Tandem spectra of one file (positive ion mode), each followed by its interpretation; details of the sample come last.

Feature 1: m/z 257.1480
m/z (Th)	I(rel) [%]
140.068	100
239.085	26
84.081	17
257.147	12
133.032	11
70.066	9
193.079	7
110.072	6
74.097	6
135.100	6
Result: Composition C10H22N2NaO4+; not identified further. Likely class: Carboxylic acids and derivatives. Confidence 0.90. tR 58 s.
Peak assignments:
- 70.066 = C4H8N+
- 74.097 = C4H12N+
- 84.081 = C5H10N+
- 140.068 = C5H11NNaO2+
- 257.147 = C10H22N2NaO4+ precursor

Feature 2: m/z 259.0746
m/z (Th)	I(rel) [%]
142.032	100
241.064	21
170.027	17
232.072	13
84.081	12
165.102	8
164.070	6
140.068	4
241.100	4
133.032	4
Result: Composition C10H15N2O4S+; not identified further. Likely class: Carboxylic acids and derivatives. Confidence 0.99. tR 70 s.
Peak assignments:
- 84.081 = C5H10N+
- 142.032 = C6H8NOS+
- 164.070 = C9H10NO2+
- 165.102 = C9H13N2O+
- 170.027 = C7H8NO2S+
- 241.064 = C10H13N2O3S+

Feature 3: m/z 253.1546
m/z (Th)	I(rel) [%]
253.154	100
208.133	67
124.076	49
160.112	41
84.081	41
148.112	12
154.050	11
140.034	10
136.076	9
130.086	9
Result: Ion formula probably C13H21N2O3+. Confidence 0.57. tR 64 s.
Peak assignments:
- 84.081 = C5H10N+
- 124.076 = C7H10NO+
- 130.086 = C6H12NO2+
- 136.076 = C8H10NO+
- 140.034 = C6H6NO3+
- 148.112 = C10H14N+
- 154.050 = C7H8NO3+
- 160.112 = C11H14N+
- 208.133 = C12H18NO2+
- 253.154 = C13H21N2O3+ precursor

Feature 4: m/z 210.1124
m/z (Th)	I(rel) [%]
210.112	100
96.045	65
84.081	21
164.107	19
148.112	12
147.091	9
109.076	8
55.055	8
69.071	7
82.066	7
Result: Composition C11H16NO3+; not identified further. Confidence 0.99. tR 68 s.
Peak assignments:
- 55.055 = C4H7+
- 69.071 = C5H9+
- 82.066 = C5H8N+
- 84.081 = C5H10N+
- 96.045 = C5H6NO+
- 148.112 = C10H14N+
- 164.107 = C10H14NO+
- 210.112 = C11H16NO3+ precursor

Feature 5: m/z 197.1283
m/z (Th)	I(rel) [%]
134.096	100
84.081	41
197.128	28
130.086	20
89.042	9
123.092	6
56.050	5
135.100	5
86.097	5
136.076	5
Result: Composition C10H17N2O2+; not identified further. Likely class: Carboxylic acids and derivatives. Confidence 1.00. tR 68 s.
Peak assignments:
- 56.050 = C3H6N+
- 84.081 = C5H10N+
- 86.097 = C5H12N+
- 123.092 = C7H11N2+
- 130.086 = C6H12NO2+
- 134.096 = C9H12N+
- 136.076 = C8H10NO+
- 197.128 = C10H17N2O2+ precursor

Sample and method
Organism or sample type: Rattus norvegicus
Mass spectrometer: Q Exactive
Latitude and longitude as deposited: 42.06 N, 87.67 W
Material: feces
Extract: methanol-water methanol-water (1:1)
Method: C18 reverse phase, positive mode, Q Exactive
Treatment: prebiotic diet (GOS and polydextrose)
Strain: Sprague Dawley
Time: time point 1
Data set: ONR Primary - Stool and Plasma
